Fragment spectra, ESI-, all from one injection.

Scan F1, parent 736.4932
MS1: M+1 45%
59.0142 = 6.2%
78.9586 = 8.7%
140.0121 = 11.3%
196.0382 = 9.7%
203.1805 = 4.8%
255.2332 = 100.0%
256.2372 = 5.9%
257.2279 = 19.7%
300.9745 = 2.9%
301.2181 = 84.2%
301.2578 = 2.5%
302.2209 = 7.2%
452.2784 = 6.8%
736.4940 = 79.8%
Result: Head-group and chain ions give phosphatidylethanolamine: PE 16:0_20:5, C41H72NO8P, [M-H]-. Double-bond positions are not determined. Retention time: 501 s. CE 28.
Peaks: m/z 736.4940 C41H71NO8P- precursor; m/z 452.2784 C21H43NO7P-; m/z 301.2181 C20H29O2-; m/z 257.2279 C19H29-; m/z 255.2332 C16H31O2-; m/z 203.1805 C15H23-; m/z 196.0382 C5H11NO5P-; m/z 140.0121 C2H7NO4P-; m/z 78.9586 O3P-; m/z 59.0142 C2H3O2-

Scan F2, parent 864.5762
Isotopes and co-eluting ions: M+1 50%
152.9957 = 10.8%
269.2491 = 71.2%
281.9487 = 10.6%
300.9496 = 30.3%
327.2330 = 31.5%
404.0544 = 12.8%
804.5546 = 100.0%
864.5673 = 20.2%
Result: Fragments are those of a phosphatidylcholine. Mass fits PC 17:0_22:6, C47H82NO8P, as [M+HCOO]-. Retention time: 510 s. CE 28.
Peaks: m/z 864.5673 C48H83NO10P- precursor; m/z 804.5546 C46H79NO8P- (C2H4O2 lost); m/z 327.2330 C22H31O2-; m/z 269.2491 C17H33O2-; m/z 152.9957 C3H6O5P-

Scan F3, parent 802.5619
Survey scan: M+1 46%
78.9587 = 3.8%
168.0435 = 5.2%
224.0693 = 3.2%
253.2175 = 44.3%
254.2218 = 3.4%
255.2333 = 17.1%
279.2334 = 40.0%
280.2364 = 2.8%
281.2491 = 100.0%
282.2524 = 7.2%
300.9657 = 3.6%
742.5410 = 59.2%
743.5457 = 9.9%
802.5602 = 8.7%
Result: [M+HCOO]- of PC 34:2, C42H80NO8P (rule-based lipid annotation). Only the total of carbons and double bonds is known. Retention time: 506 s. CE 28.
Peaks: m/z 802.5602 C43H81NO10P- precursor; m/z 742.5410 C41H77NO8P- (C2H4O2 lost); m/z 281.2491 C18H33O2-; m/z 279.2334 C18H31O2-; m/z 255.2333 C16H31O2-; m/z 253.2175 C16H29O2-; m/z 168.0435 C4H11NO4P-

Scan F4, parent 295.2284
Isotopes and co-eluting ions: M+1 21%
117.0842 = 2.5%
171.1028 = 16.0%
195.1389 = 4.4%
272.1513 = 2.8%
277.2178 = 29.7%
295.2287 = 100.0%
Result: The ion is C18H31O3-. May be an in-source fragment. Estimated probability 1.00. Retention time: 500 s. CE 28.
Peaks: m/z 295.2287 C18H31O3- precursor; m/z 277.2178 C18H29O2- (H2O lost); m/z 195.1389 C12H19O2- (C6H12O lost); m/z 171.1028 C9H15O3- (C9H16 lost)

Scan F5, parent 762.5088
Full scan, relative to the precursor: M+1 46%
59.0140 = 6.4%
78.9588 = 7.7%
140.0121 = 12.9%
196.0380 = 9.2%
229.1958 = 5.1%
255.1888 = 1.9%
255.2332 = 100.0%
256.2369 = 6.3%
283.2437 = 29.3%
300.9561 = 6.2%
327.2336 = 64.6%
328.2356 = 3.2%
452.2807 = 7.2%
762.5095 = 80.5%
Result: Fragments are those of a phosphatidylethanolamine. Mass fits PE 16:0_22:6, C43H74NO8P, as [M-H]-. Retention time: 514 s. CE 28.
Peaks: m/z 762.5095 C43H73NO8P- precursor; m/z 327.2336 C22H31O2-; m/z 283.2437 C21H31-; m/z 255.2332 C16H31O2-; m/z 229.1958 C17H25-; m/z 196.0380 C5H11NO5P-; m/z 140.0121 C2H7NO4P-; m/z 78.9588 O3P-; m/z 59.0140 C2H3O2-

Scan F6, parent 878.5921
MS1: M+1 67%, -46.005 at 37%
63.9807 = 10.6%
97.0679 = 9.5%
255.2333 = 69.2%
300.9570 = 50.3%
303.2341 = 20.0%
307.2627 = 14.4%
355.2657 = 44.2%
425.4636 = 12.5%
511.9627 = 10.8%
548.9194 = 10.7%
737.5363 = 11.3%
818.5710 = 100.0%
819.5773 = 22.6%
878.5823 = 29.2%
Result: phosphatidylcholine; PC 16:0_24:6; C48H84NO8P; [M+HCOO]-. Chain lengths come from the fragments; sn-positions and double-bond positions are open. Retention time: 509 s. CE 28.
Peaks: m/z 818.5710 C47H81NO8P- (C2H4O2 lost); m/z 355.2657 C24H35O2-; m/z 303.2341 C20H31O2-; m/z 255.2333 C16H31O2-

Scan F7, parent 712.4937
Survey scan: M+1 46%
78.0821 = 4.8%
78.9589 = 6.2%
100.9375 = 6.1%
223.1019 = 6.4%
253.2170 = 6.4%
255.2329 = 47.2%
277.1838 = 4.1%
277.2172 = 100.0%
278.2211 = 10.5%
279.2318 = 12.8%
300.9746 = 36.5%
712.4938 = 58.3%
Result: Ion C39H71NO8P-, likely [M-H]- of C39H72NO8P; structure open. Likely class: Glycerophospholipids. Estimated probability 0.95. Retention time: 507 s. CE 28.
Peaks: m/z 712.4938 C39H71NO8P- precursor; m/z 277.2172 C18H29O2-; m/z 255.2329 C16H31O2-; m/z 253.2170 C16H29O2-; m/z 78.9589 O3P-

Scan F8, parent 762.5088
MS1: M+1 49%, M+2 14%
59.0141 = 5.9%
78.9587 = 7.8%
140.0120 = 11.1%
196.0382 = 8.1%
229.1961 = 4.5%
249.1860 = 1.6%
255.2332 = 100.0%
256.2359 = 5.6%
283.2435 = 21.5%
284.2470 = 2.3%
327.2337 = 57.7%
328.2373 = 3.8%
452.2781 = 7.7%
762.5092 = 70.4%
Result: [M-H]- of PE 16:0_22:6, C43H74NO8P (rule-based lipid annotation). Retention time: 506 s. CE 28.
Peaks: m/z 762.5092 C43H73NO8P- precursor; m/z 452.2781 C21H43NO7P-; m/z 327.2337 C22H31O2-; m/z 283.2435 C21H31-; m/z 255.2332 C16H31O2-; m/z 229.1961 C17H25-; m/z 196.0382 C5H11NO5P-; m/z 140.0120 C2H7NO4P-; m/z 78.9587 O3P-; m/z 59.0141 C2H3O2-

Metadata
Organism or sample type: Mus musculus
Mass spectrometer: Thermo Q Exactive HF hybrid Orbitrap
Preparation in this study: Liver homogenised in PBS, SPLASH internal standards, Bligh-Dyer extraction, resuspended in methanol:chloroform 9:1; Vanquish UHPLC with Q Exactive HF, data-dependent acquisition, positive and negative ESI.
Medium: standard chow diet
Material: liver
Title: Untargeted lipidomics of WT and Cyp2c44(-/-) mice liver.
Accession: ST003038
